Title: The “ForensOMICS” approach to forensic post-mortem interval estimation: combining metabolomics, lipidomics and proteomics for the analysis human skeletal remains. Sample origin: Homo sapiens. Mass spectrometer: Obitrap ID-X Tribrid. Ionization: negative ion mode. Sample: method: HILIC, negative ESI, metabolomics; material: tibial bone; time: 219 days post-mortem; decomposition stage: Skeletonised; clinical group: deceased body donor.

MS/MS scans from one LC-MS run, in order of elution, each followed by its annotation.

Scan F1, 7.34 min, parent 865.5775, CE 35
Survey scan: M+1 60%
113.0779:35 117.0675:35 133.0585:32 135.9751:36 152.9953:57[C3H6O5P-] 241.0105:61[C6H10O8P-] 269.2470:137[C17H33O2-] 297.2782:195[C19H37O2-] 323.0972:53 389.2682:51[C24H37O4-] 565.3898:50 569.8172:51 662.4325:52 683.3253:51 819.5791:152 865.5782:999[C45H86O13P- (precursor)]
[M-H]- of PI 17:0_19:0, C45H87O13P (rule-based lipid annotation).

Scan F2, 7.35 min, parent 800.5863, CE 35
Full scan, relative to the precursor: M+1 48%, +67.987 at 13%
93.9179:11 96.9593:22 101.0234:15 106.8669:14 139.1608:16 253.2518:51[C17H33O-] 290.1643:19 294.9744:21 324.2884:28 574.5177:91[C37H68NO3-] 592.5278:63[C37H70NO4-] 754.5802:999[C43H80NO9- (CH2O2 lost)] 768.5839:24
Composition C44H82NO11-; not identified further.

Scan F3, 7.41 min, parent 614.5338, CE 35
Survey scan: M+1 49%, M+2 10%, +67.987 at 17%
81.1000:22 84.0448:166[C4H6NO-] 86.9065:25 100.0398:78[C4H6NO2-] 104.8586:24 104.8631:22 110.8635:21 239.2367:115[C16H31O-] 294.2786:158[C19H36NO-] 310.2731:132[C19H36NO2-] 313.7241:24 342.2997:999[C20H40NO3-] 356.3156:138[C21H42NO3-] 365.8201:23 390.4232:25 479.9571:25 568.5287:617[C35H70NO4- (CH2O2 lost)]
Composition C36H72NO6-; not identified further. Class: Sphingolipids.

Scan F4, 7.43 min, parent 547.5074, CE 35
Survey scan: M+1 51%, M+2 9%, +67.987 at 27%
73.8741:30 75.0762:26 92.0617:31 117.8639:28 147.1280:29 148.1578:33 211.9683:28 253.2160:146[C16H29O2-] 255.2311:78[C16H31O2-] 281.2471:591[C18H33O2-] 547.5075:999[C36H67O3- (precursor)]
Likely formula C36H68O3 ([M-H]-, ion C36H67O3-).

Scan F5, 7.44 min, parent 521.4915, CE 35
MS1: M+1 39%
112.9851:39 143.1070:42[C8H15O2-] 227.2006:41[C14H27O2-] 237.2213:32 248.8988:10 248.9592:27 253.2160:41[C16H29O2-] 255.2317:971[C16H31O2-] 281.2472:134[C18H33O2-] 316.9471:10 521.4917:999[C34H65O3- (precursor)]
Likely formula C34H66O3 ([M-H]-, ion C34H65O3-). Class: Fatty Acyls.
Candidates for C34H66O3 [M-H]-, with the chance of each: [(Z,12R)-12-hydroxyoctadec-9-enyl] hexadecanoate, CCCCCCCCCCCCCCCC(=O)OCCCCCCCCC=CCC(O)CCCCCC, p=20%; 16-hydroxyhexadecyl (Z)-octadec-9-enoate, CCCCCCCCC=CCCCCCCCC(=O)OCCCCCCCCCCCCCCCCO, p=10%; 18-hydroxyoctadecyl (Z)-hexadec-9-enoate, CCCCCCC=CCCCCCCCC(=O)OCCCCCCCCCCCCCCCCCCO, p=8%; hexadecyl (Z,12R)-12-hydroxyoctadec-9-enoate, CCCCCCCCCCCCCCCCOC(=O)CCCCCCCC=CCC(O)CCCCCC, p=6%; none of these, p=56%

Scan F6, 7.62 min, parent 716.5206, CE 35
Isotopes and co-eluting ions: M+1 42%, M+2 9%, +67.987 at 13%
91.8599:12 140.0117:26 196.0374:30 239.2014:22 253.2178:38[C16H29O2-] 255.2333:787[C16H31O2-] 263.1414:13 281.2491:921[C18H33O2-] 284.0735:13 296.2297:14 356.2315:14 434.2681:18 452.2783:19 566.8204:14 716.5258:999[C39H75NO8P- (precursor)]
[M-H]- of PE 16:0_18:1, C39H76NO8P (rule-based lipid annotation).

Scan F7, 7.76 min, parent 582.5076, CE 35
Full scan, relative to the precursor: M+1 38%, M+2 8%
77.9828:14 85.0389:14 122.0790:17 145.0644:14 197.9156:15 237.2210:131[C16H29O-] 253.2524:20 254.2477:66[C16H32NO-] 255.2314:26 263.2366:39 280.2629:262[C18H34NO-] 296.2579:43[C18H34NO2-] 306.0917:15 430.4420:17 460.1666:14 488.4832:47[C33H62NO- (C2H6O4 lost)] 504.4767:25 506.4918:58[C33H64NO2- (C2H4O3 lost)] 536.5027:999[C34H66NO3- (CH2O2 lost)] 557.2654:16
Composition C35H68NO5-; not identified further.

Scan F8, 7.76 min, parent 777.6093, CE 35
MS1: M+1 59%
98.9564:29 104.9056:28 142.0586:38 168.0422:131[C4H11NO4P-] 213.8647:39 364.1624:43 386.3734:42 430.0982:48 461.6727:51 673.6167:63 717.5881:999[C40H82N2O6P- (C2H4O2 lost)]
Fragments are those of a sphingomyelin. Mass fits SM 36:0;O2, C41H85N2O6P, as [M+HCOO]-.
